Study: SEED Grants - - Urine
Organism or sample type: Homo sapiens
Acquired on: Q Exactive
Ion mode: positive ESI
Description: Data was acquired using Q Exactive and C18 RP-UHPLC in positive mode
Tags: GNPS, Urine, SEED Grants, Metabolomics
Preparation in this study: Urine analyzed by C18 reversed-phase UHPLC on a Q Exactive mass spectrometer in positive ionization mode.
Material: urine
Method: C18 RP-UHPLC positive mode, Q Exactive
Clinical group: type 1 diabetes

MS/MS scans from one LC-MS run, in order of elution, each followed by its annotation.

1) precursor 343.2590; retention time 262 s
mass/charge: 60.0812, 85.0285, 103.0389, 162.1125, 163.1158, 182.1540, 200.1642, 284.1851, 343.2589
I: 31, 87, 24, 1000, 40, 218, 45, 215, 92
ion: -, C4H5O2+, -, C7H16NO3+, -, C11H20NO+, C11H22NO2+, C15H26NO4+ (C3H9N lost), C18H35N2O4+ (precursor)
ID: Tentative composition C18H35N2O4+. Confidence 0.51.

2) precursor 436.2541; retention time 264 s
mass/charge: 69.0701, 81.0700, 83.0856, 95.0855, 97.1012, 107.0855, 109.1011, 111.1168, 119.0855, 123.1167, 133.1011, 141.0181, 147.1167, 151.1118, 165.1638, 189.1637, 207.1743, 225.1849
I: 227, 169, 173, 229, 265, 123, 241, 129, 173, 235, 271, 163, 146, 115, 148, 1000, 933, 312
ion: C5H9+, C6H9+, C6H11+, C7H11+, C7H13+, C8H11+, C8H13+, C8H15+, C9H11+, C9H15+, C10H13+, C6H5O4+, C11H15+, C10H15O+, C12H21+, C14H21+, C14H23O+, C14H25O2+
ID: C20H38NO9+; most likely C20H34O9 as [M+NH4]+. No structure assigned. Confidence 0.95.

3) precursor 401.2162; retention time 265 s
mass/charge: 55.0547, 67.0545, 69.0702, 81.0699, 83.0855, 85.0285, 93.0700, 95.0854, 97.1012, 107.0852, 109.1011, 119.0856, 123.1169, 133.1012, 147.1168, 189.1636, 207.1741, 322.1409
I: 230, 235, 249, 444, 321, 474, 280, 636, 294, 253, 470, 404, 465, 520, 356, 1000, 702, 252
ion: C4H7+, C5H7+, C5H9+, C6H9+, C6H11+, C4H5O2+, C7H9+, C7H11+, C7H13+, C8H11+, C8H13+, C9H11+, C9H15+, C10H13+, C11H15+, C14H21+, C14H23O+, C17H22O6+•
ID: The ion is C20H33O8+. Confidence 0.91.

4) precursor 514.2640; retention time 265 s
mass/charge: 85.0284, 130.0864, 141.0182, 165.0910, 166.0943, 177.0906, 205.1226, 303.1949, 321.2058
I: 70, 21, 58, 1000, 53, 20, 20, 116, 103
ion: C4H5O2+, -, C6H5O4+, C10H13O2+, -, -, -, C19H27O3+, C19H29O4+
ID: C25H40NO10+; most likely C25H36O10 as [M+NH4]+. No structure assigned. Likely class: Organooxygen compounds. Confidence 0.99.
Chance of each structure for C25H36O10 [M+NH4]+: alpha-CMBHC glucuronide, Cc1c(C)c2c(c(C)c1OC1OC(C(=O)O)C(O)C(O)C1O)CCC(C)(CCCC(C)C(=O)O)O2: 0.32; Cc1c(C)c2c(c(C)c1O)CCC(C)(CCCC(C)C(=O)OC1OC(C(=O)O)C(O)C(O)C1O)O2 (in silico): 0.04; not listed: 0.64

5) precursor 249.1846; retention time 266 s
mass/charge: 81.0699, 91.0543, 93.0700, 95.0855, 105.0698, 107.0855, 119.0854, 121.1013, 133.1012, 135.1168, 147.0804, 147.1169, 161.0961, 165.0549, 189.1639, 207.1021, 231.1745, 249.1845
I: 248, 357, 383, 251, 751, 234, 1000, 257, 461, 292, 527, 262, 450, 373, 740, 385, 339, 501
ion: C6H9+, C7H7+, C7H9+, C7H11+, C8H9+, C8H11+, C9H11+, C9H13+, C10H13+, C10H15+, C10H11O+, C11H15+, C11H13O+ (C5H12O lost), -, C14H21+ (C2H4O2 lost), -, C16H23O+ (H2O lost), C16H25O2+ (precursor)
ID: C16H25O2+; most likely C16H24O2 as [M+H]+. No structure assigned. Confidence 0.78.

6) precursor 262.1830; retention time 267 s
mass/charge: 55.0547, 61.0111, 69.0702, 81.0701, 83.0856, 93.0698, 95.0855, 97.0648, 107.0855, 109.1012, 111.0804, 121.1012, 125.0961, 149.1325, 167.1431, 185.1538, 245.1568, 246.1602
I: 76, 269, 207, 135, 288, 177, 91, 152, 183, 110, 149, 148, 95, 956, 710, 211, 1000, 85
ion: C4H7+, C2H5S+, C5H9+, C6H9+, C6H11+, C7H9+, C7H11+, C6H9O+, C8H11+, C8H13+, C7H11O+, C9H13+, C8H13O+, C11H17+, C11H19O+ (C2H9NOS lost), C11H21O2+ (C2H7NS lost), C13H25O2S+ (NH3 lost), -
ID: Formula only (level 4): ion C13H28NO2S+; adduct uncertain.

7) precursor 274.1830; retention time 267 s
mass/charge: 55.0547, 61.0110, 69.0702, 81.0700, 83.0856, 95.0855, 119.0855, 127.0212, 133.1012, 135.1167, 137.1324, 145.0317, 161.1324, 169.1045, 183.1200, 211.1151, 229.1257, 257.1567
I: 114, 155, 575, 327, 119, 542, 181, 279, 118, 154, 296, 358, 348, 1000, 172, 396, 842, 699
ion: C4H7+, C2H5S+, C5H9+, C6H9+, C6H11+, C7H11+, C9H11+, C6H7OS+, C10H13+, C10H15+, C10H17+, C6H9O2S+, C12H17+, C10H17S+, C11H19S+ (C3H9NO2 lost), C12H19OS+ (C2H9NO lost), C12H21O2S+ (C2H7N lost), C14H25O2S+ (NH3 lost)
ID: The ion is C14H28NO2S+. Confidence 0.93.

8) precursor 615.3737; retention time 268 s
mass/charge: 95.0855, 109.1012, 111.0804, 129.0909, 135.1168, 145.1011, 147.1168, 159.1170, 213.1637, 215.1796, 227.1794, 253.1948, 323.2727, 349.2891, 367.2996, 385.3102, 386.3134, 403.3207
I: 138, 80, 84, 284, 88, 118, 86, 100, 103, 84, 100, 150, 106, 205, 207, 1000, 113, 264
ion: C7H11+, C8H13+, C7H11O+, C7H13O2+, C10H15+, C11H13+, C11H15+, C12H15+, C16H21+, C16H23+, C17H23+, C19H25+, C24H35+, -, -, C26H41O2+, -, C26H43O3+
ID: C32H55O11+; most likely C32H54O11 as [M+H]+. No structure assigned. Likely class: Steroids and steroid derivatives. Confidence 0.93.

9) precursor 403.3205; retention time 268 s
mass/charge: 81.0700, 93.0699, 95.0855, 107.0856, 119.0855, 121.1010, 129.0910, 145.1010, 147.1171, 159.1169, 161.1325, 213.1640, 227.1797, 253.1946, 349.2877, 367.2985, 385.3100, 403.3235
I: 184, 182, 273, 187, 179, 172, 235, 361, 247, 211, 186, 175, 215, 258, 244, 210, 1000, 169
ion: C6H9+, C7H9+, C7H11+, C8H11+, C9H11+, C9H13+, C7H13O2+, C11H13+, C11H15+, C12H15+, C12H17+, C16H21+, C17H23+, -, C26H37+ (3 H2O lost), C26H39O+ (2 H2O lost), C26H41O2+ (H2O lost), C26H43O3+ (precursor)
ID: The ion is C26H43O3+. Likely class: Steroids and steroid derivatives. Confidence 1.00.

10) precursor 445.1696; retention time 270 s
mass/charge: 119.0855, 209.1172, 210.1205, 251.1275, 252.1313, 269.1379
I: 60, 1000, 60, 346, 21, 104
ion: C9H11+, C12H17O3+, -, C14H19O4+, -, C14H21O5+
ID: C20H29O11+; most likely C20H28O11 as [M+H]+. No structure assigned. Confidence 0.90.
Chance of each structure for C20H28O11 [M+H]+: CCCCCc1oc(CCC(=O)OC2OC(C(=O)O)C(O)C(O)C2O)c(C(=O)O)c1C (in silico): 0.11; not listed: 0.89

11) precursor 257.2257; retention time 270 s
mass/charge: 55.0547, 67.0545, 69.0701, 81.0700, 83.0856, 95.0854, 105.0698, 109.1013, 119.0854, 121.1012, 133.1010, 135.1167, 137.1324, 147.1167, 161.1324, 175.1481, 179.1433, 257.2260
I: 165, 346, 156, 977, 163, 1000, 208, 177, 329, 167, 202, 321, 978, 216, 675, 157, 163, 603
ion: C4H7+, C5H7+, C5H9+, C6H9+, C6H11+, C7H11+, C8H9+, C8H13+, C9H11+, C9H13+, C10H13+, C10H15+, C10H17+, C11H15+, C12H17+ (C7H12 lost), C13H19+ (C6H10 lost), -, C19H29+ (precursor)
ID: The ion is C19H29+. Confidence 0.96.

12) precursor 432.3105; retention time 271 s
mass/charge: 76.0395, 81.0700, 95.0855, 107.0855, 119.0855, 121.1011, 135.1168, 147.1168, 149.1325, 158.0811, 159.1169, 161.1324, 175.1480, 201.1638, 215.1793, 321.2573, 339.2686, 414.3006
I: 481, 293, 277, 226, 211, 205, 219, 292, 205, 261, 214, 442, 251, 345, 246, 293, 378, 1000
ion: C2H6NO2+, C6H9+, C7H11+, C8H11+, C9H11+, C9H13+, C10H15+, C11H15+, C11H17+, C7H12NO3+, C12H15+, C12H17+, C13H19+, C15H21+, C16H23+, C24H33+, C24H35O+ (C2H7NO3 lost), C26H40NO3+ (H2O lost)
ID: The ion is C26H42NO4+. Likely class: Steroids and steroid derivatives. Confidence 1.00.

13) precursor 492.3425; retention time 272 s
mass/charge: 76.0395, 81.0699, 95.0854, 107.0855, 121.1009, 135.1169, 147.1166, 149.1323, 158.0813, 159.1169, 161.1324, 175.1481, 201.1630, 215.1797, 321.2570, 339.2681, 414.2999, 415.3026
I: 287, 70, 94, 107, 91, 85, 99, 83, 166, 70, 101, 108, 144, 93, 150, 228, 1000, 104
ion: C2H6NO2+, C6H9+, C7H11+, C8H11+, C9H13+, C10H15+, C11H15+, C11H17+, C7H12NO3+, C12H15+, C12H17+, C13H19+, C15H21+, C16H23+, C24H33+, C24H35O+, C26H40NO3+ (CH6N2O2 lost), -
ID: C27H46N3O5+; most likely C27H45N3O5 as [M+H]+. No structure assigned. Confidence 0.83.
Chance of each structure for C27H45N3O5 [M+H]+: CC(CCC(=O)NCC(=O)O)C1CCC2C3C(O)CC4CC(NC(N)=O)CCC4(C)C3CCC12C (in silico): 0.15; not listed: 0.85

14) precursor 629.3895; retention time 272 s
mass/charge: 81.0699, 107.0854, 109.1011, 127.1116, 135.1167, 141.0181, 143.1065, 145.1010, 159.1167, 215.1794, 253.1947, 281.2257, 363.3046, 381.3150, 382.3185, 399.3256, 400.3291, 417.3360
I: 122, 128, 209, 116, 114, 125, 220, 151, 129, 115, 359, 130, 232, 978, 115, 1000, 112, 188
ion: C6H9+, C8H11+, C8H13+, C8H15O+, C10H15+, C6H5O4+, C8H15O2+, C11H13+, C12H15+, C16H23+, C19H25+, C21H29+, -, -, -, C27H43O2+, -, C27H45O3+
ID: C33H57O11+; most likely C33H56O11 as [M+H]+. No structure assigned. Likely class: Steroids and steroid derivatives. Confidence 0.93.

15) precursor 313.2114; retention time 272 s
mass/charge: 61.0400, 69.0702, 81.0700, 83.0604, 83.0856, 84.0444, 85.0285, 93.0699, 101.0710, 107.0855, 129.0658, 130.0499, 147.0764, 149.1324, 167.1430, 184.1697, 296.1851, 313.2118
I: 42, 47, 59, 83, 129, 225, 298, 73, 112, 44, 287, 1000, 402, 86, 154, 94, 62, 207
ion: -, C5H9+, C6H9+, C4H7N2+, C6H11+, C4H6NO+, C4H5O2+, C7H9+, C4H9N2O+, C8H11+, C5H9N2O2+, C5H8NO3+, C5H11N2O3+, C11H17+, C11H19O+, C11H22NO+, C16H26NO4+ (NH3 lost), C16H29N2O4+ (precursor)
ID: The ion is C16H29N2O4+. Likely class: Carboxylic acids and derivatives. Confidence 1.00.

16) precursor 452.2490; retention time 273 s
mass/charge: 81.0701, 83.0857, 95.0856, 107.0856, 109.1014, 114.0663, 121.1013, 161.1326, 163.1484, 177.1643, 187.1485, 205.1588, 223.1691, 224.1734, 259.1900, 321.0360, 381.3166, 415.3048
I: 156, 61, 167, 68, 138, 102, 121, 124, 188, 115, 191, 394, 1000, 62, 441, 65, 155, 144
ion: C6H9+, C6H11+, C7H11+, C8H11+, C8H13+, -, C9H13+, C12H17+, C12H19+, C13H21+, C14H19+, C14H21O+, C14H23O2+, -, C14H27O4+, -, -, -
ID: C20H38NO10+; most likely C20H34O10 as [M+NH4]+. No structure assigned. Likely class: Fatty Acyls. Confidence 0.96.

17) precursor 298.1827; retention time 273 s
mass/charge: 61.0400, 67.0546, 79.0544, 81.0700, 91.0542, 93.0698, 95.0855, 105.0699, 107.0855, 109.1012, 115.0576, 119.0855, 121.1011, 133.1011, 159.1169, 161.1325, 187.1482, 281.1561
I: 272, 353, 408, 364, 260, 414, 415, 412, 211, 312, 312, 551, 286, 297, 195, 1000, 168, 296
ion: -, C5H7+, C6H7+, C6H9+, C7H7+, C7H9+, C7H11+, C8H9+, C8H11+, C8H13+, C6H11S+, C9H11+, C9H13+, C10H13+, C12H15+, C12H17+, C14H19+, C16H25O2S+ (NH3 lost)
ID: The ion is best explained as C16H28NO2S+.

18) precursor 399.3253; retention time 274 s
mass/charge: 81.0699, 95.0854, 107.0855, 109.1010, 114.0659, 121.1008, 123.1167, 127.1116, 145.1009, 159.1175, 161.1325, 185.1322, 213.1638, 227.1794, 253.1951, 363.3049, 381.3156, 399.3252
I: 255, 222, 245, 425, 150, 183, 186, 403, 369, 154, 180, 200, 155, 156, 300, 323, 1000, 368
ion: C6H9+, C7H11+, C8H11+, C8H13+, -, C9H13+, C9H15+, C8H15O+, C11H13+, C12H15+, C12H17+, C14H17+, C16H21+, C17H23+, C19H25+, C27H39+ (2 H2O lost), C27H41O+ (H2O lost), C27H43O2+ (precursor)
ID: The ion is C27H43O2+. Likely class: Steroids and steroid derivatives. Confidence 1.00. Possibly an in-source product of 14.

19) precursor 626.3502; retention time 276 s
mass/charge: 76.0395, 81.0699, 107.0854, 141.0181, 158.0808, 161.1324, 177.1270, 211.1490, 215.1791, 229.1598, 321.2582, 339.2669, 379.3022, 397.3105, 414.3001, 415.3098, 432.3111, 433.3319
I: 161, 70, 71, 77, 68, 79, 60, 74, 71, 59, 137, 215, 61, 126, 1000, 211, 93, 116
ion: C2H6NO2+, C6H9+, C8H11+, C6H5O4+, C7H12NO3+, C12H17+, C12H17O+, C16H19+, C16H23+, -, C24H33+, C24H35O+, -, C27H41O2+, C26H40NO3+, -, C26H42NO4+, C27H45O4+
ID: C32H52NO11+; most likely C32H51NO11 as [M+H]+. No structure assigned. Likely class: Steroids and steroid derivatives. Confidence 0.96.
Chance of each structure for C32H51NO11 [M+H]+: Glycochenodeoxycholic acid 3-glucuronide, CC(CCC(=O)NCC(=O)O)C1CCC2C3C(O)CC4CC(OC5OC(C(=O)O)C(O)C(O)C5O)CCC4(C)C3CCC12C: 0.17; CC(CCC(=O)NCC(=O)O)C1CCC2C3CCC4CC(OC5OC(C(=O)O)C(O)C(O)C5O)CCC4(C)C3CC(O)C12C (in silico): 0.12; not listed: 0.71

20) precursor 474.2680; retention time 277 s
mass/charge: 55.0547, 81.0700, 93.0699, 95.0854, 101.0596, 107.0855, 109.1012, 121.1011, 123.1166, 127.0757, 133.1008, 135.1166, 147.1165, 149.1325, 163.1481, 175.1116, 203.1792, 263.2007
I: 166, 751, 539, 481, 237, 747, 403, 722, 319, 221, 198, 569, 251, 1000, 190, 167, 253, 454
ion: C4H7+, C6H9+, C7H9+, C7H11+, C5H9O2+, C8H11+, C8H13+, C9H13+, C9H15+, C7H11O2+, C10H13+, C10H15+, C11H15+, C11H17+, C12H19+, C12H15O+, C15H23+, C17H27O2+
ID: C23H40NO9+; most likely C23H36O9 as [M+NH4]+. No structure assigned. Confidence 0.95.

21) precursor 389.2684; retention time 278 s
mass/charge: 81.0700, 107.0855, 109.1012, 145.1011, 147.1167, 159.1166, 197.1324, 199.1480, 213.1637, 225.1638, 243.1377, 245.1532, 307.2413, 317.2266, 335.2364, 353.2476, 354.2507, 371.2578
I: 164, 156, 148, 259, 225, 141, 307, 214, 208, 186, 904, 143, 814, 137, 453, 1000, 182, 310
ion: C6H9+, C8H11+, C8H13+, C11H13+, C11H15+, C12H15+, C15H17+, C15H19+, C16H21+, C17H21+, C16H19O2+, C16H21O2+, C23H31+ (CH6O4 lost), C24H29+ (H8O4 lost), C24H31O+ (3 H2O lost), C24H33O2+ (2 H2O lost), -, C24H35O3+ (H2O lost)
ID: The ion is C24H37O4+. Likely class: Steroids and steroid derivatives. Confidence 1.00.

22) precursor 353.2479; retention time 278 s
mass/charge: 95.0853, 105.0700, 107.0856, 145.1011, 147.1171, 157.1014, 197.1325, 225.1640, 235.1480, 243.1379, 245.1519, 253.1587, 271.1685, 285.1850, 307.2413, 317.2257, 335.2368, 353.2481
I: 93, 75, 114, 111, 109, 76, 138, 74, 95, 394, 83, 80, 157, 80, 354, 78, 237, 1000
ion: C7H11+, C8H9+, C8H11+, C11H13+, C11H15+, C12H13+, C15H17+, C17H21+, C18H19+, C16H19O2+, -, C18H21O+, C18H23O2+ (C6H10 lost), C19H25O2+ (C5H8 lost), C23H31+ (CH2O2 lost), C24H29+ (2 H2O lost), C24H31O+ (H2O lost), C24H33O2+ (precursor)
ID: The ion is C24H33O2+. Likely class: Steroids and steroid derivatives. Confidence 1.00. May be an in-source fragment of 21.

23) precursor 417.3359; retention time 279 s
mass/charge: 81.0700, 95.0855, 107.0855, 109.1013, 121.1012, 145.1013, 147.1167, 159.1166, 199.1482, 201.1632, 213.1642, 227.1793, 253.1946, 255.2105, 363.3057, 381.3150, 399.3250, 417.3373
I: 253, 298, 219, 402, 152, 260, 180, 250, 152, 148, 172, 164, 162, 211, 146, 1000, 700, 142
ion: C6H9+, C7H11+, C8H11+, C8H13+, C9H13+, C11H13+, C11H15+, C12H15+, C15H19+, C15H21+, C16H21+, C17H23+, -, C19H27+, C27H39+ (3 H2O lost), C27H41O+ (2 H2O lost), C27H43O2+ (H2O lost), C27H45O3+ (precursor)
ID: The ion is C27H45O3+. Likely class: Steroids and steroid derivatives. Confidence 1.00.

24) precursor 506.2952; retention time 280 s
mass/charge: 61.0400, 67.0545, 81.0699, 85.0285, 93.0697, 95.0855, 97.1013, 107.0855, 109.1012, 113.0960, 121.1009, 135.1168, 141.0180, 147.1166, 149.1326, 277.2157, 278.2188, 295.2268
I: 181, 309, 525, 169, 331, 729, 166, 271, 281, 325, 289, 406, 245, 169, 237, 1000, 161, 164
ion: -, C5H7+, C6H9+, C4H5O2+, C7H9+, C7H11+, C7H13+, C8H11+, C8H13+, C7H13O+, C9H13+, C10H15+, C6H5O4+, C11H15+, C11H17+, C18H29O2+, -, C18H31O3+
ID: C24H44NO10+; most likely C24H40O10 as [M+NH4]+. No structure assigned. Confidence 0.95.

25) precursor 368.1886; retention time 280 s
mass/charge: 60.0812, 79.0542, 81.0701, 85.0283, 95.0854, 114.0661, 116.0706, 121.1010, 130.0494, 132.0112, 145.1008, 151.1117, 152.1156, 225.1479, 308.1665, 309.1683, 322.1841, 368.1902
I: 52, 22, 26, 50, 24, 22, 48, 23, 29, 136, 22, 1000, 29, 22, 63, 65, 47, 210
ion: C3H10N+, -, -, C4H5O2+, -, -, C5H10NO2+, -, -, C4H6NO2S+, -, C10H15O+, -, -, C17H26NO2S+ (C2H4O2 lost), -, C18H28NO2S+ (CH2O2 lost), C19H30NO4S+ (precursor)
ID: C19H30NO4S+; most likely C19H29NO4S as [M+H]+. No structure assigned. Confidence 0.77.

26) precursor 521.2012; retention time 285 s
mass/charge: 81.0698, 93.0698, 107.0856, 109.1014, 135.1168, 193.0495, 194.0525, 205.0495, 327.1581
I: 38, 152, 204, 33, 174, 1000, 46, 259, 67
ion: -, C7H9+, C8H11+, -, C10H15+, C10H9O4+, -, C11H9O4+, C20H23O4+
ID: The ion is C26H33O11+. Confidence 0.99.

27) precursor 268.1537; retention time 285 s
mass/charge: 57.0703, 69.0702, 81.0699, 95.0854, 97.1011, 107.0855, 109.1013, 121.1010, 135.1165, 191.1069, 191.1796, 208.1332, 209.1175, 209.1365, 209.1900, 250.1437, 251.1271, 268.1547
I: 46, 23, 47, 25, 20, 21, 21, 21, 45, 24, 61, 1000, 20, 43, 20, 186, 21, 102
ion: C4H9+, -, C6H9+, -, -, -, -, -, C10H15+, -, -, C12H18NO2+ (C2H4O2 lost), -, -, -, C14H20NO3+ (H2O lost), -, C14H22NO4+ (precursor)
ID: Tentative composition C14H22NO4+. Confidence 0.83.

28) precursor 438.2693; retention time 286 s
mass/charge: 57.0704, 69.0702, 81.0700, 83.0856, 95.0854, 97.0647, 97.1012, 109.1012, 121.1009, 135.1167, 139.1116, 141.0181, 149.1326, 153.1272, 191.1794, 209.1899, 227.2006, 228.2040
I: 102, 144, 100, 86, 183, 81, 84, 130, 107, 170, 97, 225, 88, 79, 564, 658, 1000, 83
ion: C4H9+, C5H9+, C6H9+, C6H11+, C7H11+, C6H9O+, C7H13+, C8H13+, C9H13+, C10H15+, C9H15O+, C6H5O4+, C11H17+, C10H17O+, C14H23+, C14H25O+, C14H27O2+, -
ID: C20H40NO9+; most likely C20H36O9 as [M+NH4]+. No structure assigned. Likely class: Fatty Acyls. Confidence 0.99.

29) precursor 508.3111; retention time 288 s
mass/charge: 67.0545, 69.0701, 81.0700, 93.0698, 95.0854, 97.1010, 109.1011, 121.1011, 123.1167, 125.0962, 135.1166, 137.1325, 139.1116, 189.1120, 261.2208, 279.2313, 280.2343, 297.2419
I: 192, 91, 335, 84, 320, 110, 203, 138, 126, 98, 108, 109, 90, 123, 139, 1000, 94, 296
ion: C5H7+, C5H9+, C6H9+, C7H9+, C7H11+, C7H13+, C8H13+, C9H13+, C9H15+, C8H13O+, C10H15+, C10H17+, C9H15O+, C9H17O4+, C18H29O+, C18H31O2+, -, C18H33O3+
ID: C24H46NO10+; most likely C24H42O10 as [M+NH4]+. No structure assigned. Likely class: Fatty Acyls. Confidence 0.97.
Chance of each structure for C24H42O10 [M+NH4]+: 12-Hydroxy-13-O-glucuronoside-octadec-9Z-enoate, CCCCCC(O)C(CC=CCCCCCCCC(=O)O)OC1OC(C(=O)O)C(O)C(O)C1O: 0.11; 12-O-Glucuronoside-13-hydroxyoctadec-9Z-enoate, CCCCCC(OC1OC(C(=O)O)C(O)C(O)C1O)C(O)CC=CCCCCCCCC(=O)O: 0.11; 9-Hydroxy-10-O-glucuronoside-12Z-octadecenoate, CCCCCC=CCC(OC1OC(C(=O)O)C(O)C(O)C1O)C(O)CCCCCCCC(=O)O: 0.06; 10-Hydroxy-octadec-12Z-enoate-9-glucuronide, CCCCCC=CCC(O)C(CCCCCCCC(=O)O)OC1OC(C(=O)O)C(O)C(O)C1O: 0.04; not listed: 0.68
